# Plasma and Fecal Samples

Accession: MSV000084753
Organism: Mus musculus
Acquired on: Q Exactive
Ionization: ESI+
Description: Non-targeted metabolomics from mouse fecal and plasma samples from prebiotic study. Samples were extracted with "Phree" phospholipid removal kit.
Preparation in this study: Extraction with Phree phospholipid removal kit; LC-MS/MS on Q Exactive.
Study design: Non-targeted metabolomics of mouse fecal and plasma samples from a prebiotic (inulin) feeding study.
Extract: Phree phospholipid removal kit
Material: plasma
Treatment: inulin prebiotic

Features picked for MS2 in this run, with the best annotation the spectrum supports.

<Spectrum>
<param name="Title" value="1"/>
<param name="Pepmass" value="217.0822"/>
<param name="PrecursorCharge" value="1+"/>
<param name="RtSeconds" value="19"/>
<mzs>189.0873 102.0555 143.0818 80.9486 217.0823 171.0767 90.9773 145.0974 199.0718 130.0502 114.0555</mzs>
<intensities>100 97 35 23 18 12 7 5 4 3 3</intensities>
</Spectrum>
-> Composition C8H13N2O5+; not identified further. Class: Carboxylic acids and derivatives.
Annotated peaks: 217.0823 = C8H13N2O5+ precursor | 189.0873 = C7H13N2O4+ (CO lost) | 171.0767 = C7H11N2O3+ (CH2O2 lost) | 145.0974 = C6H13N2O2+ (C2O3 lost) | 143.0818 = C6H11N2O2+ (C2H2O3 lost) | 102.0555 = C4H8NO2+ (C4H5NO3 lost)

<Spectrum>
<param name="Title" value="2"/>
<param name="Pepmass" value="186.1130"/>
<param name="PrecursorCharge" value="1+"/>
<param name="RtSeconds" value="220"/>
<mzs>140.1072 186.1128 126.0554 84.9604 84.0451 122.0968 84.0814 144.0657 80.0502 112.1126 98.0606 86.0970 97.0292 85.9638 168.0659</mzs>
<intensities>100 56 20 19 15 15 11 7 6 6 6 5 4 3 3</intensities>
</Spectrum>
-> C9H16NO3+; most likely C9H15NO3 as [M+H]+. No structure assigned. Class: Carboxylic acids and derivatives.
Annotated peaks: 186.1128 = C9H16NO3+ precursor | 144.0657 = C6H10NO3+ (C3H6 lost) | 140.1072 = C8H14NO+ (CH2O2 lost) | 126.0554 = C6H8NO2+ (C3H8O lost) | 122.0968 = C8H12N+ (CH2O2 + H2O lost) | 112.1126 = C7H14N+ (C2H2O3 lost) | 98.0606 = C5H8NO+ (C4H8O2 lost) | 97.0292 = C5H5O2+ (C4H11NO lost) | 86.0970 = C5H12N+ (C4H4O3 lost) | 84.0814 = C5H10N+ (C4H6O3 lost) | 84.0451 = C4H6NO+ (C5H10O2 lost) | 80.0502 = C5H6N+ (C4H10O3 lost)

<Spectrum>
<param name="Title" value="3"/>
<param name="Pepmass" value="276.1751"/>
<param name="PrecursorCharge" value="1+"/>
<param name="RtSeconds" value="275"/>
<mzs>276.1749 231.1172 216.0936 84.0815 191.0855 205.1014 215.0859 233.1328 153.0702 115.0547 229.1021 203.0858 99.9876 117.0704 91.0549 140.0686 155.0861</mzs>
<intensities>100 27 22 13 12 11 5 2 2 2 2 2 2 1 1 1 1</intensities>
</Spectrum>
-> [M+H]+, C20H21N, CN(C)CCC=C1c2ccccc2C=Cc2ccccc21, cyclobenzaprine [level 2].
Annotated peaks: 276.1749 = C20H22N+ precursor | 233.1328 = C18H17+ (C2H5N lost) | 231.1172 = C18H15+ (C2H7N lost) | 216.0936 = C17H12+• | 205.1014 = C16H13+ from *C=C1c2ccccc2C=Cc2ccccc21 | 203.0858 = C16H11+ from *C=C1c2ccccc2C=Cc2ccccc21 | 191.0855 = C15H11+ (C5H11N lost) | 155.0861 = C12H11+ (C8H11N lost) | 153.0702 = C12H9+ (C8H13N lost) | 117.0704 = C9H9+ (C11H13N lost) | 115.0547 = C9H7+ (C11H15N lost) | 91.0549 = C7H7+ benzyl/tropylium | 84.0815 = C5H10N+ (C15H12 lost)

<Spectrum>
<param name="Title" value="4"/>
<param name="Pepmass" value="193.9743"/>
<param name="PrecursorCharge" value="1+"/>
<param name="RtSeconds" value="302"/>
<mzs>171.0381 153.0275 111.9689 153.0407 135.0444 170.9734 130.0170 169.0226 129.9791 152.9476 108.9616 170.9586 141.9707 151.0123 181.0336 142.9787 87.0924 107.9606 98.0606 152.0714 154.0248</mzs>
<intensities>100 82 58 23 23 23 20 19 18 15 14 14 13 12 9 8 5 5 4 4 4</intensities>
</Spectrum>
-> Unknown.

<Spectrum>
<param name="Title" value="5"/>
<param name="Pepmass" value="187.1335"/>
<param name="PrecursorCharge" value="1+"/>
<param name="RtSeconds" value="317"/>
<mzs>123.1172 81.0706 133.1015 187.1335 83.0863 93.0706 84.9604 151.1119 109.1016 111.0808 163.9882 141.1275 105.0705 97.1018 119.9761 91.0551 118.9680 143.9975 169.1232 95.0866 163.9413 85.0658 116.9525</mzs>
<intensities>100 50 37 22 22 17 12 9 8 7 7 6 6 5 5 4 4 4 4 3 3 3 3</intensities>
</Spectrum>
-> C10H19O3+; most likely C10H18O3 as [M+H]+. No structure assigned.
Annotated peaks: 187.1335 = C10H19O3+ precursor | 151.1119 = C10H15O+ (2 H2O lost) | 141.1275 = C9H17O+ (CH2O2 lost) | 133.1015 = C10H13+ (3 H2O lost) | 123.1172 = C9H15+ (CH2O2 + H2O lost) | 111.0808 = C7H11O+ (C3H8O2 lost) | 109.1016 = C8H13+ (C2H6O3 lost) | 105.0705 = C8H9+ (C2H10O3 lost) | 97.1018 = C7H13+ (C3H6O3 lost) | 93.0706 = C7H9+ (C3H10O3 lost) | 91.0551 = C7H7+ (C3H12O3 lost) | 83.0863 = C6H11+ (C4H8O3 lost) | 81.0706 = C6H9+ (C4H10O3 lost)

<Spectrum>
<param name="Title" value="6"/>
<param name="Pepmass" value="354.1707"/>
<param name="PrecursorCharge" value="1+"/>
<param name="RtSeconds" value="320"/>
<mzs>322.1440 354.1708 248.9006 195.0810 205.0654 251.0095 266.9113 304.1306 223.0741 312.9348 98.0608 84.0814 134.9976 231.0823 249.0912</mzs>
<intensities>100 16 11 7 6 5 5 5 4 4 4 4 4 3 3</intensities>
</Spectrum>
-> Composition C21H24NO4+; not identified further.
Annotated peaks: 354.1708 = C21H24NO4+ precursor | 322.1440 = C20H20NO3+ (CH4O lost) | 205.0654 = C15H9O+ (C6H15NO3 lost) | 195.0810 = C14H11O+ (C7H13NO3 lost)

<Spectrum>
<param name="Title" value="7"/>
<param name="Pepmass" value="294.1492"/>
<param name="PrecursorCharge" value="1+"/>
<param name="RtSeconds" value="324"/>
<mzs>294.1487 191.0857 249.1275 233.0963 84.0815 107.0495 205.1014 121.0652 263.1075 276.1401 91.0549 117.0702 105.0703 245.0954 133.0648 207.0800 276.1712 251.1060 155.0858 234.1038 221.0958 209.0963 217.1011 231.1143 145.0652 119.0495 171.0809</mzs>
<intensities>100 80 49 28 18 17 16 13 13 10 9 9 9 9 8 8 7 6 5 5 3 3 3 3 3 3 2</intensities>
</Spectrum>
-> Level 4: C19H19NO2 | [M+H]+.
Annotated peaks: 294.1487 = C19H20NO2+ precursor | 263.1075 = C18H15O2+ (CH5N lost) | 249.1275 = C18H17O+ (CH3NO lost) | 233.0963 = C17H13O+ (C2H7NO lost) | 221.0958 = C16H13O+ (C3H7NO lost) | 207.0800 = C15H11O+ (C4H9NO lost) | 205.1014 = C16H13+ (C3H7NO2 lost) | 191.0857 = C15H11+ (C4H9NO2 lost) | 155.0858 = C12H11+ (C7H9NO2 lost) | 133.0648 = C9H9O+ (C10H11NO lost) | 121.0652 = C8H9O+ (C11H11NO lost) | 117.0702 = C9H9+ (C10H11NO2 lost) | 107.0495 = C7H7O+ (C12H13NO lost) | 105.0703 = C8H9+ (C11H11NO2 lost) | 91.0549 = C7H7+ | 84.0815 = C5H10N+

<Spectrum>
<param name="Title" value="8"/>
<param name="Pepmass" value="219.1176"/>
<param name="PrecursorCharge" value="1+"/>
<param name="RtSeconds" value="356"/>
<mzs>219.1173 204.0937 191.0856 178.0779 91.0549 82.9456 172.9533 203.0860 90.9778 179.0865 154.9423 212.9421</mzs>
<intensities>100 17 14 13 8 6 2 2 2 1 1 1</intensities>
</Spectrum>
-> Composition C17H15+; not identified further.
Annotated peaks: 219.1173 = C17H15+ precursor | 204.0937 = C16H12+• | 203.0860 = C16H11+ (CH4 lost) | 191.0856 = C15H11+ (C2H4 lost) | 179.0865 = C14H11+ (C3H4 lost) | 178.0779 = C14H10+• | 91.0549 = C7H7+ (C10H8 lost)

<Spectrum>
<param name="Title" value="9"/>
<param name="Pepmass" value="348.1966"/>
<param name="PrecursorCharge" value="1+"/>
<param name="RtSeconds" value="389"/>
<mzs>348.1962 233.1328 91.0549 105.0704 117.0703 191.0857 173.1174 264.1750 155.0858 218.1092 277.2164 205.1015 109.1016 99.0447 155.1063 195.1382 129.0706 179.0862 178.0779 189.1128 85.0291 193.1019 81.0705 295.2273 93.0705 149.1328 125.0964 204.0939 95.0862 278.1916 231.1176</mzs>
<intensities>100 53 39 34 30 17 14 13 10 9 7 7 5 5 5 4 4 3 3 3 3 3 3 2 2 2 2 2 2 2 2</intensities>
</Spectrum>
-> C23H26NO2+; most likely C23H25NO2 as [M+H]+. No structure assigned. Class: Dibenzocycloheptenes.
Annotated peaks: 348.1962 = C23H26NO2+ precursor | 264.1750 = C19H22N+ (C4H4O2 lost) | 233.1328 = C18H17+ (C5H9NO2 lost) | 218.1092 = C17H14+• | 205.1015 = C16H13+ (C7H13NO2 lost) | 195.1382 = C12H19O2+ (C11H7N lost) | 193.1019 = C15H13+ (C8H13NO2 lost) | 191.0857 = C15H11+ (C8H15NO2 lost) | 179.0862 = C14H11+ (C9H15NO2 lost) | 155.1063 = C9H15O2+ (C14H11N lost) | 155.0858 = C12H11+ (C11H15NO2 lost) | 129.0706 = C10H9+ | 117.0703 = C9H9+ | 109.1016 = C8H13+ | 105.0704 = C8H9+ | 99.0447 = C5H7O2+ | 91.0549 = C7H7+ | 85.0291 = C4H5O2+ | 81.0705 = C6H9+
Possible structures for C23H25NO2 [M+H]+ (probability): O=C(O)C1CCCN1CCC=C1c2ccccc2CCc2ccccc21 (0.27) | none of these (0.73)

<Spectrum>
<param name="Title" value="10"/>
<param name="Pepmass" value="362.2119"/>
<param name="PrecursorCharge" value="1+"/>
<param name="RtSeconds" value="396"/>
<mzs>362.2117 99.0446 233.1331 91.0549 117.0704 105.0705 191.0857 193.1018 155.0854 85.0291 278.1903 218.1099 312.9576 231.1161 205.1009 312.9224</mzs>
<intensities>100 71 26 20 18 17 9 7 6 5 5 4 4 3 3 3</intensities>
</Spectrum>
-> Composition C24H28NO2+; not identified further. Class: Dibenzocycloheptenes.
Annotated peaks: 362.2117 = C24H28NO2+ precursor | 278.1903 = C20H24N+ (C4H4O2 lost) | 233.1331 = C18H17+ (C6H11NO2 lost) | 205.1009 = C16H13+ (C8H15NO2 lost) | 193.1018 = C15H13+ (C9H15NO2 lost) | 191.0857 = C15H11+ (C9H17NO2 lost) | 155.0854 = C12H11+ | 117.0704 = C9H9+ | 105.0705 = C8H9+ | 99.0446 = C5H7O2+ | 91.0549 = C7H7+ | 85.0291 = C4H5O2+

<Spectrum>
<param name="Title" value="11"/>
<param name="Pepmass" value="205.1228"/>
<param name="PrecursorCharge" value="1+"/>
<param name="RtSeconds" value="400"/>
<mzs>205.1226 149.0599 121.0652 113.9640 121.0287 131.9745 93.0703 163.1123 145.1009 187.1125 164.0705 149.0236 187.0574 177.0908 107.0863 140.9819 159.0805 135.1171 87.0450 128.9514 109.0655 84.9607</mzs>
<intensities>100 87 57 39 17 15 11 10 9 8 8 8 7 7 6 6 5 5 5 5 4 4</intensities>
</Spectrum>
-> Composition C13H17O2+; not identified further. May be an in-source fragment.
Annotated peaks: 205.1226 = C13H17O2+ precursor | 187.1125 = C13H15O+ (H2O lost) | 177.0908 = C11H13O2+ (C2H4 lost) | 163.1123 = C11H15O+ (C2H2O lost) | 159.0805 = C11H11O+ (C2H6O lost) | 149.0599 = C9H9O2+ (C4H8 lost) | 145.1009 = C11H13+ (C2H4O2 lost) | 135.1171 = C10H15+ (C3H2O2 lost) | 121.0652 = C8H9O+ (C5H8O lost) | 121.0287 = C7H5O2+ (C6H12 lost) | 109.0655 = C7H9O+ (C6H8O lost) | 107.0863 = C8H11+ (C5H6O2 lost) | 93.0703 = C7H9+ (C6H8O2 lost) | 87.0450 = C4H7O2+ (C9H10 lost)

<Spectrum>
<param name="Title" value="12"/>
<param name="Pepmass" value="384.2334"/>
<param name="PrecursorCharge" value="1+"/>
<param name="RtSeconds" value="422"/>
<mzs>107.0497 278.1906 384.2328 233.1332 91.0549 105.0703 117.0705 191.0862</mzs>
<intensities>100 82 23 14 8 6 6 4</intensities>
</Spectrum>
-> Formula C27H29NO ([M+H]+), rings plus double bonds: 14. No structure assigned.
Annotated peaks: 384.2328 = C27H30NO+ precursor | 278.1906 = C20H24N+ (C7H6O lost) | 233.1332 = C18H17+ (C9H13NO lost) | 117.0705 = C9H9+ | 107.0497 = C7H7O+ | 105.0703 = C8H9+ | 91.0549 = C7H7+

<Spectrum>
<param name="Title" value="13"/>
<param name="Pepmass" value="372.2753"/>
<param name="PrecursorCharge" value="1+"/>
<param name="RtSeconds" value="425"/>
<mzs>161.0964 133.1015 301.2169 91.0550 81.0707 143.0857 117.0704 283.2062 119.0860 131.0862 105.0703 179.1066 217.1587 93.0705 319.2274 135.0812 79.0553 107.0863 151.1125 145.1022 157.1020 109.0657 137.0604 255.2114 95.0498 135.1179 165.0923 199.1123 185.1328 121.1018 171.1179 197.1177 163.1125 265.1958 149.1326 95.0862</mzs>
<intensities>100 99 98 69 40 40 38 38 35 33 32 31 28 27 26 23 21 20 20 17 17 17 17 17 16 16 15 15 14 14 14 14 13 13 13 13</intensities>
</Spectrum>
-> C20H38NO5+; most likely C20H34O5 as [M+NH4]+. No structure assigned.
Annotated peaks: 319.2274 = C20H31O3+ (2 H2O + NH3 lost) | 301.2169 = C20H29O2+ (H9NO3 lost) | 283.2062 = C20H27O+ (H11NO4 lost) | 255.2114 = C19H27+ (CH11NO5 lost) | 199.1123 = C14H15O+ (C6H23NO4 lost) | 197.1177 = C11H17O3+ (C9H21NO2 lost) | 185.1328 = C14H17+ (C6H21NO5 lost) | 179.1066 = C11H15O2+ (C9H23NO3 lost) | 171.1179 = C13H15+ | 165.0923 = C10H13O2+ | 163.1125 = C11H15O+ | 161.0964 = C11H13O+ | 157.1020 = C12H13+ | 151.1125 = C10H15O+ | 149.1326 = C11H17+ | 145.1022 = C11H13+ | 143.0857 = C11H11+ | 137.0604 = C8H9O2+ | 135.1179 = C10H15+ | 135.0812 = C9H11O+ | 133.1015 = C10H13+ | 131.0862 = C10H11+ | 121.1018 = C9H13+ | 119.0860 = C9H11+ | 117.0704 = C9H9+ | 109.0657 = C7H9O+ | 107.0863 = C8H11+ | 105.0703 = C8H9+ | 95.0862 = C7H11+ | 95.0498 = C6H7O+ | 93.0705 = C7H9+ | 91.0550 = C7H7+ | 81.0707 = C6H9+ | 79.0553 = C6H7+

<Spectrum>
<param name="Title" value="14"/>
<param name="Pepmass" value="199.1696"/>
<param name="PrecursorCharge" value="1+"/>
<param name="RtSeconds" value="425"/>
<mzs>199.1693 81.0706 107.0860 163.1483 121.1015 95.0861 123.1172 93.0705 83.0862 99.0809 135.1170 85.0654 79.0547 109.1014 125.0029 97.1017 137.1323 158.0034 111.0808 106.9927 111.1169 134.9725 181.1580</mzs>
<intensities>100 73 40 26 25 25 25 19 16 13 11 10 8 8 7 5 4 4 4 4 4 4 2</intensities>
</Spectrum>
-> Composition C12H23O2+; not identified further.
Annotated peaks: 199.1693 = C12H23O2+ precursor | 163.1483 = C12H19+ (2 H2O lost) | 137.1323 = C10H17+ (C2H6O2 lost) | 135.1170 = C10H15+ (C2H8O2 lost) | 123.1172 = C9H15+ (C3H8O2 lost) | 121.1015 = C9H13+ (C3H10O2 lost) | 111.1169 = C8H15+ (C4H8O2 lost) | 111.0808 = C7H11O+ (C5H12O lost) | 109.1014 = C8H13+ (C4H10O2 lost) | 107.0860 = C8H11+ (C4H12O2 lost) | 99.0809 = C6H11O+ (C6H12O lost) | 97.1017 = C7H13+ (C5H10O2 lost) | 95.0861 = C7H11+ (C5H12O2 lost) | 93.0705 = C7H9+ (C5H14O2 lost) | 85.0654 = C5H9O+ (C7H14O lost) | 83.0862 = C6H11+ (C6H12O2 lost) | 81.0706 = C6H9+ (C6H14O2 lost) | 79.0547 = C6H7+ (C6H16O2 lost)

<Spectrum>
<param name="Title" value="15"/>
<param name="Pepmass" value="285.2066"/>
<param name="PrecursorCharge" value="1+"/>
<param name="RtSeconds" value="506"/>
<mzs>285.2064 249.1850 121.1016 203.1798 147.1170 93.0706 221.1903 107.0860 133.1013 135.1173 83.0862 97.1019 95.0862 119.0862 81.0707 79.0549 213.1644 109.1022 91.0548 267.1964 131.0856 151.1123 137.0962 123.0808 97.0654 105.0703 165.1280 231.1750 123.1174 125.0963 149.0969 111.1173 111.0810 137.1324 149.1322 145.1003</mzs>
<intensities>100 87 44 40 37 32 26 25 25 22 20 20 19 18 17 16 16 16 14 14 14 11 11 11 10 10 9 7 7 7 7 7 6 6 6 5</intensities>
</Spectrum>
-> Composition C16H29O4+; not identified further.
Annotated peaks: 285.2064 = C16H29O4+ precursor | 267.1964 = C16H27O3+ (H2O lost) | 249.1850 = C16H25O2+ (2 H2O lost) | 231.1750 = C16H23O+ (3 H2O lost) | 221.1903 = C15H25O+ (CH2O2 + H2O lost) | 213.1644 = C16H21+ (H8O4 lost) | 203.1798 = C15H23+ (CH6O4 lost) | 165.1280 = C11H17O+ (C5H12O3 lost) | 151.1123 = C10H15O+ (C6H14O3 lost) | 149.1322 = C11H17+ (C5H12O4 lost) | 149.0969 = C10H13O+ (C6H16O3 lost) | 147.1170 = C11H15+ (C5H14O4 lost) | 137.1324 = C10H17+ (C6H12O4 lost) | 137.0962 = C9H13O+ (C7H16O3 lost) | 135.1173 = C10H15+ (C6H14O4 lost) | 133.1013 = C10H13+ (C6H16O4 lost) | 131.0856 = C10H11+ (C6H18O4 lost) | 125.0963 = C8H13O+ (C8H16O3 lost) | 123.1174 = C9H15+ (C7H14O4 lost) | 123.0808 = C8H11O+ (C8H18O3 lost) | 121.1016 = C9H13+ (C7H16O4 lost) | 119.0862 = C9H11+ (C7H18O4 lost) | 111.1173 = C8H15+ (C8H14O4 lost) | 111.0810 = C7H11O+ (C9H18O3 lost) | 109.1022 = C8H13+ (C8H16O4 lost) | 107.0860 = C8H11+ (C8H18O4 lost) | 105.0703 = C8H9+ (C8H20O4 lost) | 97.1019 = C7H13+ (C9H16O4 lost) | 97.0654 = C6H9O+ (C10H20O3 lost) | 95.0862 = C7H11+ (C9H18O4 lost) | 93.0706 = C7H9+ (C9H20O4 lost) | 91.0548 = C7H7+ (C9H22O4 lost) | 83.0862 = C6H11+ | 81.0707 = C6H9+ | 79.0549 = C6H7+

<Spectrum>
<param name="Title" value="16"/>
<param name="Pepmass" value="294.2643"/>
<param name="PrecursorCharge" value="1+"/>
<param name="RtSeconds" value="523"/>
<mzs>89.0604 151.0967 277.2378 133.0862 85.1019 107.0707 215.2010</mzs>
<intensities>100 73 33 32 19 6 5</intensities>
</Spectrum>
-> C15H36NO4+; most likely C15H32O4 as [M+NH4]+. No structure assigned.
Annotated peaks: 277.2378 = C15H33O4+ (NH3 lost) | 215.2010 = C13H27O2+ (C2H9NO2 lost) | 151.0967 = C6H15O4+ (C9H21N lost) | 107.0707 = C4H11O3+ (C11H25NO lost) | 85.1019 = C6H13+
Possible structures for C15H32O4 [M+NH4]+ (probability): 2-[2-(2-nonoxyethoxy)ethoxy]ethanol, CCCCCCCCCOCCOCCOCCO (0.45) | 2-[2-[2-(7-methyloctoxy)ethoxy]ethoxy]ethanol, CC(C)CCCCCCOCCOCCOCCO (0.04) | none of these (0.51)

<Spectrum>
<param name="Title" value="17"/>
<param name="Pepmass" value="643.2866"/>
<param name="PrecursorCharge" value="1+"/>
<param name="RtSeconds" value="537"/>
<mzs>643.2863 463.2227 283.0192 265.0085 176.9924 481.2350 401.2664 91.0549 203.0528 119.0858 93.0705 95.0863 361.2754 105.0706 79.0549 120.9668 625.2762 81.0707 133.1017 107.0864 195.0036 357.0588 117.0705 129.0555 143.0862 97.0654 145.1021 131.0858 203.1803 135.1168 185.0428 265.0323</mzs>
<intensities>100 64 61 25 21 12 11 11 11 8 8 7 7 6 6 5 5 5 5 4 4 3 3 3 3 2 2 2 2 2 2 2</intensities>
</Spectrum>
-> [M+Na]+ of LPI 20:4, C29H49O12P.
Annotated peaks: 643.2863 = C29H49NaO12P+ precursor | 625.2762 = C29H47NaO11P+ (H2O lost) | 463.2227 = C23H37NaO6P+ (C6H12O6 lost) | 361.2754 = C23H37O3+ | 357.0588 = C11H18O11P+ | 283.0192 = C6H13NaO9P+ | 265.0085 = C6H11NaO8P+ | 203.0528 = C6H12NaO6+ | 195.0036 = C3H9NaO6P+ | 176.9924 = C3H7NaO5P+ | 133.1017 = C10H13+ | 129.0555 = C6H9O3+ | 119.0858 = C9H11+ | 117.0705 = C9H9+ | 107.0864 = C8H11+ | 105.0706 = C8H9+ | 95.0863 = C7H11+ | 93.0705 = C7H9+ | 91.0549 = C7H7+ | 81.0707 = C6H9+ | 79.0549 = C6H7+

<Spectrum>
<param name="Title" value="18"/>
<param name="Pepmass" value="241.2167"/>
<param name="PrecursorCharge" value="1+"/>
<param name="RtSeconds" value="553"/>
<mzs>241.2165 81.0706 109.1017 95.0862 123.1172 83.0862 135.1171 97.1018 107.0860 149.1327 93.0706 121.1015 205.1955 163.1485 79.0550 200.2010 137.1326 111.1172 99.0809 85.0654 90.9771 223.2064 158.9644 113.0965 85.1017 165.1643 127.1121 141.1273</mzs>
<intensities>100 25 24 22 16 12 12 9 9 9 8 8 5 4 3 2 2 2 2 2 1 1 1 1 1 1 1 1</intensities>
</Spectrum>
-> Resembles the [M+H]+ spectrum of FA 20:2 (m/z 309.2788); the precursor differs by -C5H8. (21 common, 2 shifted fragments) Likely C15H28O2, observed as [M+H]+. The link is tentative.
Annotated peaks: 241.2165 = C15H29O2+ precursor | 223.2064 = C15H27O+ (H2O lost) | 205.1955 = C15H25+ (2 H2O lost) | 163.1485 = C12H19+ (C3H10O2 lost) | 137.1326 = C10H17+ (C5H12O2 lost) | 123.1172 = C9H15+ (C6H14O2 lost) | 121.1015 = C9H13+ (C6H16O2 lost) | 111.1172 = C8H15+ (C7H14O2 lost) | 109.1017 = C8H13+ (C7H16O2 lost) | 107.0860 = C8H11+ (C7H18O2 lost) | 99.0809 = C6H11O+ (C9H18O lost) | 97.1018 = C7H13+ (C8H16O2 lost) | 95.0862 = C7H11+ (C8H18O2 lost) | 93.0706 = C7H9+ (C8H20O2 lost) | 85.1017 = C6H13+ (C9H16O2 lost) | 85.0654 = C5H9O+ (C10H20O lost) | 83.0862 = C6H11+ (C9H18O2 lost) | 81.0706 = C6H9+ (C9H20O2 lost) | 79.0550 = C6H7+ (C9H22O2 lost)
